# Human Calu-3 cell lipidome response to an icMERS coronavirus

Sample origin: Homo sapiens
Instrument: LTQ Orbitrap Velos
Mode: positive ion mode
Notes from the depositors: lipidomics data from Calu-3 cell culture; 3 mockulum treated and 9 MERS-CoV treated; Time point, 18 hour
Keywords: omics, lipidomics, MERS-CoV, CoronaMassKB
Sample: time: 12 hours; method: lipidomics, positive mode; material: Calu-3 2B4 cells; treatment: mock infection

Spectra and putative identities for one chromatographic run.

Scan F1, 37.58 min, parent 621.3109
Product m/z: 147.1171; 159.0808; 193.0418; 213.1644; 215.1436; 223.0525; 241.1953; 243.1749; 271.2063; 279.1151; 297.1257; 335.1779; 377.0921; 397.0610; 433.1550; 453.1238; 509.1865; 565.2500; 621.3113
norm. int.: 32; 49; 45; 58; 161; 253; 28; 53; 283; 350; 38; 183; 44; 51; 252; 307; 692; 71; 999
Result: Likely formula C33H50O7P2 ([M+H]+, ion C33H51O7P2+). Class: Benzene and substituted derivatives. (p = 0.96).
Structure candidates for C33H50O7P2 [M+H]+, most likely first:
- CC(C)(C)c1ccc(OP2OCC3(CO2)COP(=O)(Oc2ccc(C(C)(C)C)cc2C(C)(C)C)OC3)c(C(C)(C)C)c1 (0.30)
- CC(C)(C)c1ccc(OP2(=O)OCC3(CO2)COP(=O)(c2ccc(C(C)(C)C)cc2C(C)(C)C)OC3)c(C(C)(C)C)c1 (in silico) (0.04)
- something else (0.66)
Annotated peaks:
- 147.1171 C11H15+
- 159.0808 C11H11O+
- 213.1644 C16H21+
- 215.1436 C15H19O+
- 223.0525 C11H12O3P+
- 241.1953 C18H25+
- 243.1749 C17H23O+
- 271.2063 C19H27O+
- 279.1151 C15H20O3P+
- 297.1257 C15H22O4P+
- 335.1779 C19H28O3P+
- 377.0921 C15H23O7P2+
- 397.0610 C17H19O7P2+
- 433.1550 C19H31O7P2+ loss of C14H20
- 453.1238 C21H27O7P2+ loss of C12H24
- 509.1865 C25H35O7P2+ loss of C8H16
- 565.2500 C29H43O7P2+ loss of C4H8
- 621.3113 precursor

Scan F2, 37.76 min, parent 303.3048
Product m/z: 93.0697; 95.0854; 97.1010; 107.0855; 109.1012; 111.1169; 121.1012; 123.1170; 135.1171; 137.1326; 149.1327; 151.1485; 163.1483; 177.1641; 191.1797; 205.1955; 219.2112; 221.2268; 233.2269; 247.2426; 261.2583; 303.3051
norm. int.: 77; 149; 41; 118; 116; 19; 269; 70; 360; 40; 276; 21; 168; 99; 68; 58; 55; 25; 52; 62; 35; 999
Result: Composition C22H39+; not identified further. (p = 1.00).
Annotated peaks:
- 93.0697 C7H9+
- 95.0854 C7H11+
- 97.1010 C7H13+
- 107.0855 C8H11+ loss of C14H28
- 109.1012 C8H13+ loss of C14H26
- 111.1169 C8H15+ loss of C14H24
- 121.1012 C9H13+ loss of C13H26
- 123.1170 C9H15+ loss of C13H24
- 135.1171 C10H15+ loss of C12H24
- 137.1326 C10H17+ loss of C12H22
- 149.1327 C11H17+ loss of C11H22
- 151.1485 C11H19+ loss of C11H20
- 163.1483 C12H19+ loss of C10H20
- 177.1641 C13H21+ loss of C9H18
- 191.1797 C14H23+ loss of C8H16
- 205.1955 C15H25+ loss of C7H14
- 219.2112 C16H27+ loss of C6H12
- 221.2268 C16H29+ loss of C6H10
- 233.2269 C17H29+ loss of C5H10
- 247.2426 C18H31+ loss of C4H8
- 261.2583 C19H33+ loss of C3H6
- 303.3051 precursor

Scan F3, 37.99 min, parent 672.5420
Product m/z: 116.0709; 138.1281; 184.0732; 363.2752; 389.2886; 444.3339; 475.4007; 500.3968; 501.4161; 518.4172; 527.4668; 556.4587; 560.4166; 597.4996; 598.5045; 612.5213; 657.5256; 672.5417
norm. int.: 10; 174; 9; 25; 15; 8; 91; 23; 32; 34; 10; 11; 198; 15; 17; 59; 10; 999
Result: Formula C38H73NO8 ([M+H]+), rings plus double bonds: 3. No structure assigned.
Annotated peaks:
- 116.0709 C5H10NO2+
- 138.1281 C9H16N+
- 363.2752 C19H39O6+
- 444.3339 C24H46NO6+
- 475.4007 C27H55O6+ loss of C11H19NO2
- 500.3968 C28H54NO6+ loss of C10H20O2
- 501.4161 C29H57O6+ loss of C9H17NO2
- 527.4668 C32H63O5+ loss of C6H11NO3
- 556.4587 C32H62NO6+ loss of C6H12O2
- 560.4166 C30H58NO8+ loss of C8H16
- 598.5045 C35H68NO6+ loss of C3H6O2
- 612.5213 C36H70NO6+ loss of C2H4O2
- 672.5417 precursor

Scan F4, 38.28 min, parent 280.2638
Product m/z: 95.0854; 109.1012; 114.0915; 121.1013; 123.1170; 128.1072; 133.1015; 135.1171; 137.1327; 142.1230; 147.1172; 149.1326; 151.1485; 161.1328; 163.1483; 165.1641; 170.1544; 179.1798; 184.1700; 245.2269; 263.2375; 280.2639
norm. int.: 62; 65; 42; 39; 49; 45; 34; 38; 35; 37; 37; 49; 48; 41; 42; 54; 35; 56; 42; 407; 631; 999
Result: Composition C18H34NO+; not identified further. (p = 1.00).
Annotated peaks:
- 95.0854 C7H11+ loss of C11H23NO
- 109.1012 C8H13+ loss of C10H21NO
- 114.0915 C6H12NO+ loss of C12H22
- 121.1013 C9H13+ loss of C9H21NO
- 123.1170 C9H15+ loss of C9H19NO
- 128.1072 C7H14NO+ loss of C11H20
- 133.1015 C10H13+ loss of C8H21NO
- 135.1171 C10H15+ loss of C8H19NO
- 137.1327 C10H17+ loss of C8H17NO
- 142.1230 C8H16NO+ loss of C10H18
- 147.1172 C11H15+ loss of C7H19NO
- 149.1326 C11H17+ loss of C7H17NO
- 151.1485 C11H19+ loss of C7H15NO
- 163.1483 C12H19+ loss of C6H15NO
- 165.1641 C12H21+ loss of C6H13NO
- 170.1544 C10H20NO+ loss of C8H14
- 179.1798 C13H23+ loss of C5H11NO
- 184.1700 C11H22NO+ loss of C7H12
- 245.2269 C18H29+ loss of H2O + NH3
- 263.2375 C18H31O+ loss of NH3
- 280.2639 precursor

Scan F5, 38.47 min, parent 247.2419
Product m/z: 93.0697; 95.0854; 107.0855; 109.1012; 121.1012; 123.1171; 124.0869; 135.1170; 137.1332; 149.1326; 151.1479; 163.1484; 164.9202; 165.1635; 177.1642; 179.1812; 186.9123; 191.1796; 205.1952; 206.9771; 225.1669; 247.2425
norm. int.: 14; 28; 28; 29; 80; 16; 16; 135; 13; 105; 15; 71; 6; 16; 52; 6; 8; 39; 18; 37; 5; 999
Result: Composition C18H31+; not identified further. (p = 1.00).
Annotated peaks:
- 93.0697 C7H9+ loss of C11H22
- 95.0854 C7H11+ loss of C11H20
- 107.0855 C8H11+ loss of C10H20
- 109.1012 C8H13+ loss of C10H18
- 121.1012 C9H13+ loss of C9H18
- 123.1171 C9H15+ loss of C9H16
- 135.1170 C10H15+ loss of C8H16
- 137.1332 C10H17+ loss of C8H14
- 149.1326 C11H17+ loss of C7H14
- 151.1479 C11H19+ loss of C7H12
- 163.1484 C12H19+ loss of C6H12
- 165.1635 C12H21+ loss of C6H10
- 177.1642 C13H21+ loss of C5H10
- 191.1796 C14H23+ loss of C4H8
- 205.1952 C15H25+ loss of C3H6
- 247.2425 precursor

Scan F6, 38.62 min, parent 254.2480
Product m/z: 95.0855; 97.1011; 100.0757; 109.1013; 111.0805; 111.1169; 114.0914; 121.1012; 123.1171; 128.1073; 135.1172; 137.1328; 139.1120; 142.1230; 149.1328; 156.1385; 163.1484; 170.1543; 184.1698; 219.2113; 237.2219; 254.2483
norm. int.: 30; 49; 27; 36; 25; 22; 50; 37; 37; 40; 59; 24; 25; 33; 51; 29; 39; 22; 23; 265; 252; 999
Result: Likely formula C16H31NO ([M+H]+, ion C16H32NO+). Class: Fatty Acyls. (p = 0.91).
Annotated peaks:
- 95.0855 C7H11+ loss of C9H21NO
- 97.1011 C7H13+ loss of C9H19NO
- 100.0757 C5H10NO+ loss of C11H22
- 109.1013 C8H13+ loss of C8H19NO
- 111.0805 C7H11O+ loss of C9H21N
- 111.1169 C8H15+ loss of C8H17NO
- 114.0914 C6H12NO+ loss of C10H20
- 121.1012 C9H13+ loss of C7H19NO
- 123.1171 C9H15+ loss of C7H17NO
- 128.1073 C7H14NO+ loss of C9H18
- 135.1172 C10H15+ loss of C6H17NO
- 137.1328 C10H17+ loss of C6H15NO
- 139.1120 C9H15O+ loss of C7H17N
- 142.1230 C8H16NO+ loss of C8H16
- 156.1385 C9H18NO+ loss of C7H14
- 170.1543 C10H20NO+ loss of C6H12
- 184.1698 C11H22NO+ loss of C5H10
- 219.2113 C16H27+ loss of H2O + NH3
- 237.2219 C16H29O+ loss of NH3
- 254.2483 precursor

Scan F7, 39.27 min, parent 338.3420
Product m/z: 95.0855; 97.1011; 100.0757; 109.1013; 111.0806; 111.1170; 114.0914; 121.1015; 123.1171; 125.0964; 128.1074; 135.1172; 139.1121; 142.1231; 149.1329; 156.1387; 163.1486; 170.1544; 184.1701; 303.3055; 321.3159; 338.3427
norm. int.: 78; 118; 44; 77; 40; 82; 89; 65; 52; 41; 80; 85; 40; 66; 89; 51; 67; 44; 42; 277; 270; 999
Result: C22H43NO, seen as [M+H]+: FA 22:1 amide.
Annotated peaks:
- 97.1011 C7H13+
- 109.1013 C8H13+
- 111.1170 C8H15+
- 114.0914 C6H12NO+
- 121.1015 C9H13+
- 123.1171 C9H15+
- 128.1074 C7H14NO+
- 135.1172 C10H15+
- 139.1121 C9H15O+ loss of C13H29N
- 142.1231 C8H16NO+ loss of C14H28
- 149.1329 C11H17+ loss of C11H27NO
- 156.1387 C9H18NO+ loss of C13H26
- 163.1486 C12H19+ loss of C10H25NO
- 170.1544 C10H20NO+ loss of C12H24
- 184.1701 C11H22NO+ loss of C11H22
- 303.3055 C22H39+ loss of H2O + NH3
- 321.3159 C22H41O+ loss of NH3
- 338.3427 precursor

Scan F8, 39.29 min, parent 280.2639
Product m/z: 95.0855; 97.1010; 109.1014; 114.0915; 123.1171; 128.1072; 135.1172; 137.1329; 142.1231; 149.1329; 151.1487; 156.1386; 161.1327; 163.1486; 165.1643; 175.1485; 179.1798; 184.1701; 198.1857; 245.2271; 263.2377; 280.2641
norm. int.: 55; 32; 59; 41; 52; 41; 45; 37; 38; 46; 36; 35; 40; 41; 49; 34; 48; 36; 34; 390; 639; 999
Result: Composition C18H34NO+; not identified further. (p = 1.00).
Annotated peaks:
- 95.0855 C7H11+ loss of C11H23NO
- 97.1010 C7H13+ loss of C11H21NO
- 109.1014 C8H13+ loss of C10H21NO
- 114.0915 C6H12NO+ loss of C12H22
- 123.1171 C9H15+ loss of C9H19NO
- 128.1072 C7H14NO+ loss of C11H20
- 135.1172 C10H15+ loss of C8H19NO
- 137.1329 C10H17+ loss of C8H17NO
- 142.1231 C8H16NO+ loss of C10H18
- 149.1329 C11H17+ loss of C7H17NO
- 151.1487 C11H19+ loss of C7H15NO
- 156.1386 C9H18NO+ loss of C9H16
- 163.1486 C12H19+ loss of C6H15NO
- 165.1643 C12H21+ loss of C6H13NO
- 179.1798 C13H23+ loss of C5H11NO
- 184.1701 C11H22NO+ loss of C7H12
- 198.1857 C12H24NO+ loss of C6H10
- 245.2271 C18H29+ loss of H2O + NH3
- 263.2377 C18H31O+ loss of NH3
- 280.2641 precursor

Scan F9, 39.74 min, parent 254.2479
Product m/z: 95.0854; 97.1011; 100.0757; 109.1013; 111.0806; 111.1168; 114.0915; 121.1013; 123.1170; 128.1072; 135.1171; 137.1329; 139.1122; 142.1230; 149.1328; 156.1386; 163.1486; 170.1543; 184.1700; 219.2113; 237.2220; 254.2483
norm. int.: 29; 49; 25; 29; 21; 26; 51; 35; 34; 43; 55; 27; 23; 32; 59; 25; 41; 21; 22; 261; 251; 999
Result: Likely formula C16H31NO ([M+H]+, ion C16H32NO+). (p = 0.91).
Annotated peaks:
- 95.0854 C7H11+ loss of C9H21NO
- 97.1011 C7H13+ loss of C9H19NO
- 100.0757 C5H10NO+ loss of C11H22
- 109.1013 C8H13+ loss of C8H19NO
- 111.0806 C7H11O+ loss of C9H21N
- 111.1168 C8H15+ loss of C8H17NO
- 114.0915 C6H12NO+ loss of C10H20
- 121.1013 C9H13+ loss of C7H19NO
- 123.1170 C9H15+ loss of C7H17NO
- 128.1072 C7H14NO+ loss of C9H18
- 135.1171 C10H15+ loss of C6H17NO
- 137.1329 C10H17+ loss of C6H15NO
- 139.1122 C9H15O+ loss of C7H17N
- 142.1230 C8H16NO+ loss of C8H16
- 156.1386 C9H18NO+ loss of C7H14
- 170.1543 C10H20NO+ loss of C6H12
- 184.1700 C11H22NO+ loss of C5H10
- 219.2113 C16H27+ loss of H2O + NH3
- 237.2220 C16H29O+ loss of NH3
- 254.2483 precursor

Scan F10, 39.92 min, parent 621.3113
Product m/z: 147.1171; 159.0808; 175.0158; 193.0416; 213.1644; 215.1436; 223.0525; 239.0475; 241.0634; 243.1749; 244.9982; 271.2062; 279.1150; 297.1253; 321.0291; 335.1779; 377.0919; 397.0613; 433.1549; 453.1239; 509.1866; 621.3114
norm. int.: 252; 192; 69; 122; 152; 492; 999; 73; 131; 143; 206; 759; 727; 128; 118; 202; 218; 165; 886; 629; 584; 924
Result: Likely formula C33H50O7P2 ([M+H]+, ion C33H51O7P2+). (p = 0.96).
Structure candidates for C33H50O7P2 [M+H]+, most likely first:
- CC(C)(C)c1ccc(OP2OCC3(CO2)COP(=O)(Oc2ccc(C(C)(C)C)cc2C(C)(C)C)OC3)c(C(C)(C)C)c1 (0.30)
- CC(C)(C)c1ccc(OP2(=O)OCC3(CO2)COP(=O)(c2ccc(C(C)(C)C)cc2C(C)(C)C)OC3)c(C(C)(C)C)c1 (in silico) (0.04)
- something else (0.66)
Annotated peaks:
- 147.1171 C11H15+
- 159.0808 C11H11O+
- 175.0158 C6H8O4P+
- 213.1644 C16H21+
- 215.1436 C15H19O+
- 223.0525 C11H12O3P+
- 239.0475 C11H12O4P+
- 241.0634 C11H14O4P+
- 243.1749 C17H23O+
- 244.9982 C5H11O7P2+
- 271.2062 C19H27O+
- 279.1150 C15H20O3P+
- 297.1253 C15H22O4P+
- 321.0291 C11H15O7P2+
- 335.1779 C19H28O3P+
- 377.0919 C15H23O7P2+
- 397.0613 C17H19O7P2+
- 433.1549 C19H31O7P2+ loss of C14H20
- 453.1239 C21H27O7P2+ loss of C12H24
- 509.1866 C25H35O7P2+ loss of C8H16
- 621.3114 precursor

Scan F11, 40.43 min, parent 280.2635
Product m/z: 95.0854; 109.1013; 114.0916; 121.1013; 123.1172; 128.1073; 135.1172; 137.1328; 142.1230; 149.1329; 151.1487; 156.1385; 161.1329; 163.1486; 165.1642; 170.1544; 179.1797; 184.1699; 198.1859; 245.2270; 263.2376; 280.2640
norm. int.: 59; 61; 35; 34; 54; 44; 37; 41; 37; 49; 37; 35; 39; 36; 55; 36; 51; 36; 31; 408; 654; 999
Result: Composition C18H34NO+; not identified further. Class: Fatty Acyls. (p = 1.00).
Annotated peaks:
- 95.0854 C7H11+ loss of C11H23NO
- 109.1013 C8H13+ loss of C10H21NO
- 114.0916 C6H12NO+ loss of C12H22
- 121.1013 C9H13+ loss of C9H21NO
- 123.1172 C9H15+ loss of C9H19NO
- 128.1073 C7H14NO+ loss of C11H20
- 135.1172 C10H15+ loss of C8H19NO
- 137.1328 C10H17+ loss of C8H17NO
- 142.1230 C8H16NO+ loss of C10H18
- 149.1329 C11H17+ loss of C7H17NO
- 151.1487 C11H19+ loss of C7H15NO
- 156.1385 C9H18NO+ loss of C9H16
- 163.1486 C12H19+ loss of C6H15NO
- 165.1642 C12H21+ loss of C6H13NO
- 170.1544 C10H20NO+ loss of C8H14
- 179.1797 C13H23+ loss of C5H11NO
- 184.1699 C11H22NO+ loss of C7H12
- 198.1859 C12H24NO+ loss of C6H10
- 245.2270 C18H29+ loss of H2O + NH3
- 263.2376 C18H31O+ loss of NH3
- 280.2640 precursor

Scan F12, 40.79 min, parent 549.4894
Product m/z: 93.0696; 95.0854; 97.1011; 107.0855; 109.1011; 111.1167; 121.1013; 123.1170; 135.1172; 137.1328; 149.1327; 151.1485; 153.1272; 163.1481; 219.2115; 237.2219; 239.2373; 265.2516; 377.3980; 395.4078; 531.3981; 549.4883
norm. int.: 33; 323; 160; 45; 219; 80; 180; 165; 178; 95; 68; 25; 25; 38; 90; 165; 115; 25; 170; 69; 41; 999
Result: Likely formula C35H66O5 ([M+H-H2O]+, ion C35H65O4+). Class: Glycerolipids. (p = 0.91).
Annotated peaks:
- 93.0696 C7H9+
- 95.0854 C7H11+
- 97.1011 C7H13+
- 107.0855 C8H11+
- 109.1011 C8H13+
- 111.1167 C8H15+
- 121.1013 C9H13+
- 123.1170 C9H15+
- 135.1172 C10H15+
- 137.1328 C10H17+
- 149.1327 C11H17+
- 151.1485 C11H19+
- 153.1272 C10H17O+
- 163.1481 C12H19+
- 219.2115 C16H27+
- 237.2219 C16H29O+
- 239.2373 C16H31O+
- 549.4883 precursor

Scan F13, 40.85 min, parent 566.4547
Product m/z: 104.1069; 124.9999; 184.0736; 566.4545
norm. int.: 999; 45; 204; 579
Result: Composition C30H65NO6P+; not identified further. (p = 1.00).
Annotated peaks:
- 104.1069 C5H14NO+
- 124.9999 C2H6O4P+
- 184.0736 C5H15NO4P+
- 566.4545 precursor

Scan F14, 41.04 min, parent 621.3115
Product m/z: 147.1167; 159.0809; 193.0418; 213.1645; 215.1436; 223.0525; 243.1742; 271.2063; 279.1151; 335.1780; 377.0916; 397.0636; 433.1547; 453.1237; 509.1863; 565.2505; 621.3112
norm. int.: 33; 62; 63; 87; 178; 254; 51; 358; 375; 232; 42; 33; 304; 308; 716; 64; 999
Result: Likely formula C33H50O7P2 ([M+H]+, ion C33H51O7P2+). (p = 0.96).
Structure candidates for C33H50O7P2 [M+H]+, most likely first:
- CC(C)(C)c1ccc(OP2OCC3(CO2)COP(=O)(Oc2ccc(C(C)(C)C)cc2C(C)(C)C)OC3)c(C(C)(C)C)c1 (0.30)
- CC(C)(C)c1ccc(OP2(=O)OCC3(CO2)COP(=O)(c2ccc(C(C)(C)C)cc2C(C)(C)C)OC3)c(C(C)(C)C)c1 (in silico) (0.04)
- something else (0.66)
Annotated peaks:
- 147.1167 C11H15+
- 159.0809 C11H11O+
- 213.1645 C16H21+
- 215.1436 C15H19O+
- 223.0525 C11H12O3P+
- 243.1742 C17H23O+
- 271.2063 C19H27O+
- 279.1151 C15H20O3P+
- 335.1780 C19H28O3P+
- 377.0916 C15H23O7P2+
- 433.1547 C19H31O7P2+ loss of C14H20
- 453.1237 C21H27O7P2+ loss of C12H24
- 509.1863 C25H35O7P2+ loss of C8H16
- 565.2505 C29H43O7P2+ loss of C4H8
- 621.3112 precursor

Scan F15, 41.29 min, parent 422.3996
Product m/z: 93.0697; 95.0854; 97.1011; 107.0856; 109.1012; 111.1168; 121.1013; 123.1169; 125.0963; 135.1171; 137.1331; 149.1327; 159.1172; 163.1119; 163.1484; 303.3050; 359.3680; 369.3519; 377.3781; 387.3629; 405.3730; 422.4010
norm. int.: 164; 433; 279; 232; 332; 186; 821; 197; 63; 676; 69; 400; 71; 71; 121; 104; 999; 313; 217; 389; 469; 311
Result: Best ion formula, uncertain: C27H52NO2+. (p = 0.89).
Annotated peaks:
- 93.0697 C7H9+
- 95.0854 C7H11+
- 97.1011 C7H13+
- 107.0856 C8H11+
- 109.1012 C8H13+
- 111.1168 C8H15+
- 121.1013 C9H13+
- 123.1169 C9H15+
- 125.0963 C8H13O+
- 135.1171 C10H15+
- 137.1331 C10H17+
- 149.1327 C11H17+
- 159.1172 C12H15+
- 163.1119 C11H15O+
- 163.1484 C12H19+
- 303.3050 C22H39+ loss of C5H13NO2
- 359.3680 C26H47+ loss of CH5NO2
- 369.3519 C27H45+ loss of 2 H2O + NH3
- 377.3781 C26H49O+ loss of CH3NO
- 387.3629 C27H47O+ loss of H2O + NH3
- 405.3730 C27H49O2+ loss of NH3
- 422.4010 precursor

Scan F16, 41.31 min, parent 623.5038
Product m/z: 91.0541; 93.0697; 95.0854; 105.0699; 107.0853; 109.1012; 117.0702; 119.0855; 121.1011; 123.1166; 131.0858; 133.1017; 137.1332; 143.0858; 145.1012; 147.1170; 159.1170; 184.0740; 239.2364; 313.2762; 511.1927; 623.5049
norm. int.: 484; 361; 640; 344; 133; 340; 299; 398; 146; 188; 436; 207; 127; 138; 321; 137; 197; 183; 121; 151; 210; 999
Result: Likely formula C41H68O5 ([M+H-H2O]+, ion C41H67O4+). Class: Glycerolipids. (p = 0.95).
Annotated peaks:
- 91.0541 C7H7+
- 93.0697 C7H9+
- 95.0854 C7H11+
- 105.0699 C8H9+
- 107.0853 C8H11+
- 109.1012 C8H13+
- 117.0702 C9H9+
- 119.0855 C9H11+
- 121.1011 C9H13+
- 123.1166 C9H15+
- 131.0858 C10H11+
- 133.1017 C10H13+
- 137.1332 C10H17+
- 143.0858 C11H11+
- 145.1012 C11H13+
- 147.1170 C11H15+
- 159.1170 C12H15+
- 184.0740 C9H12O4+•
- 239.2364 C16H31O+
- 623.5049 precursor

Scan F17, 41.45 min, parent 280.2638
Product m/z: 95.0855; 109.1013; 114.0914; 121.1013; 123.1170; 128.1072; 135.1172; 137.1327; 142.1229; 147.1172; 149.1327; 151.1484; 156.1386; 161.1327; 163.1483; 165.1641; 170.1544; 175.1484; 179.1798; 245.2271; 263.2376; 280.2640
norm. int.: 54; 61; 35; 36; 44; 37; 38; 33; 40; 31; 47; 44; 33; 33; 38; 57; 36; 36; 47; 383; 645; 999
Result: Composition C18H34NO+; not identified further. Class: Fatty Acyls. (p = 1.00).
Annotated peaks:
- 95.0855 C7H11+ loss of C11H23NO
- 109.1013 C8H13+ loss of C10H21NO
- 114.0914 C6H12NO+ loss of C12H22
- 121.1013 C9H13+ loss of C9H21NO
- 123.1170 C9H15+ loss of C9H19NO
- 128.1072 C7H14NO+ loss of C11H20
- 135.1172 C10H15+ loss of C8H19NO
- 137.1327 C10H17+ loss of C8H17NO
- 142.1229 C8H16NO+ loss of C10H18
- 147.1172 C11H15+ loss of C7H19NO
- 149.1327 C11H17+ loss of C7H17NO
- 151.1484 C11H19+ loss of C7H15NO
- 156.1386 C9H18NO+ loss of C9H16
- 163.1483 C12H19+ loss of C6H15NO
- 165.1641 C12H21+ loss of C6H13NO
- 170.1544 C10H20NO+ loss of C8H14
- 179.1798 C13H23+ loss of C5H11NO
- 245.2271 C18H29+ loss of H2O + NH3
- 263.2376 C18H31O+ loss of NH3
- 280.2640 precursor

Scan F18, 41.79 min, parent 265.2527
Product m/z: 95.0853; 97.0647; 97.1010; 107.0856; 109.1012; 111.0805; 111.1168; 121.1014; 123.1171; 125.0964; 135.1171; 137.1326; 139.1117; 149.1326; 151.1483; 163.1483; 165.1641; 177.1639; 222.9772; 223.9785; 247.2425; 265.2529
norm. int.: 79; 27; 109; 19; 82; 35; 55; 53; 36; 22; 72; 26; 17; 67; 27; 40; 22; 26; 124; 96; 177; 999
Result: Composition C18H33O+; not identified further. Class: Fatty Acyls. (p = 1.00).
Annotated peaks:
- 95.0853 C7H11+ loss of C11H22O
- 97.0647 C6H9O+ loss of C12H24
- 97.1010 C7H13+ loss of C11H20O
- 107.0856 C8H11+ loss of C10H22O
- 109.1012 C8H13+ loss of C10H20O
- 111.0805 C7H11O+ loss of C11H22
- 111.1168 C8H15+ loss of C10H18O
- 121.1014 C9H13+ loss of C9H20O
- 123.1171 C9H15+ loss of C9H18O
- 125.0964 C8H13O+ loss of C10H20
- 135.1171 C10H15+ loss of C8H18O
- 137.1326 C10H17+ loss of C8H16O
- 139.1117 C9H15O+ loss of C9H18
- 149.1326 C11H17+ loss of C7H16O
- 151.1483 C11H19+ loss of C7H14O
- 163.1483 C12H19+ loss of C6H14O
- 165.1641 C12H21+ loss of C6H12O
- 177.1639 C13H21+ loss of C5H12O
- 247.2425 C18H31+ loss of H2O
- 265.2529 precursor

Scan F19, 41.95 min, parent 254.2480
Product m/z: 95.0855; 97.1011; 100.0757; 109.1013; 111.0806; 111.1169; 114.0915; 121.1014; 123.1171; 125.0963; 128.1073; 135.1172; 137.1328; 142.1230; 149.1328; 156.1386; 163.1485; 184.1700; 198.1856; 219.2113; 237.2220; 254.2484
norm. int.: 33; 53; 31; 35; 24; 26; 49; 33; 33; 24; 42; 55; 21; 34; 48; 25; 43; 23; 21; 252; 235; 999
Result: Likely formula C16H31NO ([M+H]+, ion C16H32NO+). (p = 0.91).
Annotated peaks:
- 95.0855 C7H11+ loss of C9H21NO
- 97.1011 C7H13+ loss of C9H19NO
- 100.0757 C5H10NO+ loss of C11H22
- 109.1013 C8H13+ loss of C8H19NO
- 111.0806 C7H11O+ loss of C9H21N
- 111.1169 C8H15+ loss of C8H17NO
- 114.0915 C6H12NO+ loss of C10H20
- 121.1014 C9H13+ loss of C7H19NO
- 123.1171 C9H15+ loss of C7H17NO
- 125.0963 C8H13O+ loss of C8H19N
- 128.1073 C7H14NO+ loss of C9H18
- 135.1172 C10H15+ loss of C6H17NO
- 137.1328 C10H17+ loss of C6H15NO
- 142.1230 C8H16NO+ loss of C8H16
- 156.1386 C9H18NO+ loss of C7H14
- 184.1700 C11H22NO+ loss of C5H10
- 198.1856 C12H24NO+ loss of C4H8
- 219.2113 C16H27+ loss of H2O + NH3
- 237.2220 C16H29O+ loss of NH3
- 254.2484 precursor

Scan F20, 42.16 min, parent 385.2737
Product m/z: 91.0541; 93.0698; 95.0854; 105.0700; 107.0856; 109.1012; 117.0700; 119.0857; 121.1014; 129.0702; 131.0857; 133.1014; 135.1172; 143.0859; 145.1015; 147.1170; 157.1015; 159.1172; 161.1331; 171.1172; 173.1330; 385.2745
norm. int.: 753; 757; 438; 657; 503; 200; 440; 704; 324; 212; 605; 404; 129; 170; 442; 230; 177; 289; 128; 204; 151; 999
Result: Composition C25H37O3+; not identified further. (p = 1.00).
Annotated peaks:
- 91.0541 C7H7+
- 93.0698 C7H9+
- 95.0854 C7H11+
- 105.0700 C8H9+
- 107.0856 C8H11+
- 109.1012 C8H13+
- 117.0700 C9H9+
- 119.0857 C9H11+
- 121.1014 C9H13+
- 129.0702 C10H9+
- 131.0857 C10H11+
- 133.1014 C10H13+
- 135.1172 C10H15+
- 143.0859 C11H11+
- 145.1015 C11H13+
- 147.1170 C11H15+
- 157.1015 C12H13+
- 159.1172 C12H15+
- 161.1331 C12H17+
- 171.1172 C13H15+
- 173.1330 C13H17+
- 385.2745 precursor

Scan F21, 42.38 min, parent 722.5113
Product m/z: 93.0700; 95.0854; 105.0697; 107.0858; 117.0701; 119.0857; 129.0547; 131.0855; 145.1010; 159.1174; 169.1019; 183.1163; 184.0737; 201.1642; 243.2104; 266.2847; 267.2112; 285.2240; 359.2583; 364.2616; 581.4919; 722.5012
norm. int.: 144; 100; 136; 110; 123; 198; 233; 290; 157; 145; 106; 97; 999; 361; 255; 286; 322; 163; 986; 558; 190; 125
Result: Composition C41H73NO7P+; not identified further. (p = 0.98).
Annotated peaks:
- 93.0700 C7H9+
- 95.0854 C7H11+
- 105.0697 C8H9+
- 107.0858 C8H11+
- 117.0701 C9H9+
- 119.0857 C9H11+
- 129.0547 C6H9O3+
- 131.0855 C10H11+
- 145.1010 C11H13+
- 159.1174 C12H15+
- 169.1019 C13H13+
- 183.1163 C14H15+
- 184.0737 C5H15NO4P+
- 201.1642 C15H21+
- 243.2104 C18H27+
- 266.2847 C18H36N+
- 267.2112 C20H27+
- 359.2583 C23H35O3+
- 364.2616 C18H39NO4P+

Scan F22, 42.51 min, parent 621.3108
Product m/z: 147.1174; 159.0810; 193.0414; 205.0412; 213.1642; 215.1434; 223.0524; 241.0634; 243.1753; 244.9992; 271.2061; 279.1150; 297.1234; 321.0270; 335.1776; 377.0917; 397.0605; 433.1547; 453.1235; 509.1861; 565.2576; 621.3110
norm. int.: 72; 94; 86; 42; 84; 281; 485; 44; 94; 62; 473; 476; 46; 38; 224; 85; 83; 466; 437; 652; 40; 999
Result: Likely formula C33H50O7P2 ([M+H]+, ion C33H51O7P2+). (p = 0.96).
Structure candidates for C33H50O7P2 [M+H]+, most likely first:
- CC(C)(C)c1ccc(OP2OCC3(CO2)COP(=O)(Oc2ccc(C(C)(C)C)cc2C(C)(C)C)OC3)c(C(C)(C)C)c1 (0.30)
- CC(C)(C)c1ccc(OP2(=O)OCC3(CO2)COP(=O)(c2ccc(C(C)(C)C)cc2C(C)(C)C)OC3)c(C(C)(C)C)c1 (in silico) (0.04)
- something else (0.66)
Annotated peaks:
- 147.1174 C11H15+
- 159.0810 C11H11O+
- 213.1642 C16H21+
- 215.1434 C15H19O+
- 223.0524 C11H12O3P+
- 241.0634 C11H14O4P+
- 243.1753 C17H23O+
- 271.2061 C19H27O+
- 279.1150 C15H20O3P+
- 335.1776 C19H28O3P+
- 377.0917 C15H23O7P2+
- 397.0605 C17H19O7P2+
- 433.1547 C19H31O7P2+ loss of C14H20
- 453.1235 C21H27O7P2+ loss of C12H24
- 509.1861 C25H35O7P2+ loss of C8H16
- 621.3110 precursor

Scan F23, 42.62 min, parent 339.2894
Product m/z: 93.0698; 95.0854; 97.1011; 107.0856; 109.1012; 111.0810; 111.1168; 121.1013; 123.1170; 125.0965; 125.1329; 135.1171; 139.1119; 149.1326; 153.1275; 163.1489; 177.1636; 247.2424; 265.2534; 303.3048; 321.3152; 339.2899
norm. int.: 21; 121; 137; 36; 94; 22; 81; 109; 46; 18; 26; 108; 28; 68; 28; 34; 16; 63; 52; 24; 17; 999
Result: Composition C21H39O3+; not identified further. (p = 1.00).
Annotated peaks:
- 93.0698 C7H9+
- 95.0854 C7H11+
- 97.1011 C7H13+
- 107.0856 C8H11+
- 109.1012 C8H13+
- 111.0810 C7H11O+
- 111.1168 C8H15+
- 121.1013 C9H13+
- 123.1170 C9H15+
- 125.0965 C8H13O+
- 125.1329 C9H17+
- 135.1171 C10H15+
- 139.1119 C9H15O+
- 149.1326 C11H17+ loss of C10H22O3
- 153.1275 C10H17O+ loss of C11H22O2
- 163.1489 C12H19+ loss of C9H20O3
- 177.1636 C13H21+ loss of C8H18O3
- 247.2424 C18H31+ loss of C3H8O3
- 265.2534 C18H33O+ loss of C3H6O2
- 339.2899 precursor

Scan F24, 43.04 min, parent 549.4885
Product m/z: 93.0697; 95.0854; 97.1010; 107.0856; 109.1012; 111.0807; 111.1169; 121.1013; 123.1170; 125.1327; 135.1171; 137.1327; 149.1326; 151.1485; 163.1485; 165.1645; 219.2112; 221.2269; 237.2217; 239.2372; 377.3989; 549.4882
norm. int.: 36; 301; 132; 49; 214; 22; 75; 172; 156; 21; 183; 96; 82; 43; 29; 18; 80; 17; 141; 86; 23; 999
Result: Likely formula C35H66O5 ([M+H-H2O]+, ion C35H65O4+). (p = 0.92).
Annotated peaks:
- 93.0697 C7H9+
- 95.0854 C7H11+
- 97.1010 C7H13+
- 107.0856 C8H11+
- 109.1012 C8H13+
- 111.0807 C7H11O+
- 111.1169 C8H15+
- 121.1013 C9H13+
- 123.1170 C9H15+
- 125.1327 C9H17+
- 135.1171 C10H15+
- 137.1327 C10H17+
- 149.1326 C11H17+
- 151.1485 C11H19+
- 163.1485 C12H19+
- 165.1645 C12H21+
- 219.2112 C16H27+
- 221.2269 C16H29+
- 237.2217 C16H29O+
- 239.2372 C16H31O+
- 549.4882 precursor

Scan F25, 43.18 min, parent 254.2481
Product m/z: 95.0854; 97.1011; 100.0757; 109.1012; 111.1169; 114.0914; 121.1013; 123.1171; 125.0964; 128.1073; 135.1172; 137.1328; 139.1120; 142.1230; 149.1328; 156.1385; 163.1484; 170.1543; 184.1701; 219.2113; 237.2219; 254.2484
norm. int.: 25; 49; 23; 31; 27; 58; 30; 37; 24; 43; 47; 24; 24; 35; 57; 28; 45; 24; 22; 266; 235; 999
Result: Likely formula C16H31NO ([M+H]+, ion C16H32NO+). (p = 0.91).
Annotated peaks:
- 95.0854 C7H11+ loss of C9H21NO
- 97.1011 C7H13+ loss of C9H19NO
- 100.0757 C5H10NO+ loss of C11H22
- 109.1012 C8H13+ loss of C8H19NO
- 111.1169 C8H15+ loss of C8H17NO
- 114.0914 C6H12NO+ loss of C10H20
- 121.1013 C9H13+ loss of C7H19NO
- 123.1171 C9H15+ loss of C7H17NO
- 125.0964 C8H13O+ loss of C8H19N
- 128.1073 C7H14NO+ loss of C9H18
- 135.1172 C10H15+ loss of C6H17NO
- 137.1328 C10H17+ loss of C6H15NO
- 139.1120 C9H15O+ loss of C7H17N
- 142.1230 C8H16NO+ loss of C8H16
- 156.1385 C9H18NO+ loss of C7H14
- 170.1543 C10H20NO+ loss of C6H12
- 184.1701 C11H22NO+ loss of C5H10
- 219.2113 C16H27+ loss of H2O + NH3
- 237.2219 C16H29O+ loss of NH3
- 254.2484 precursor
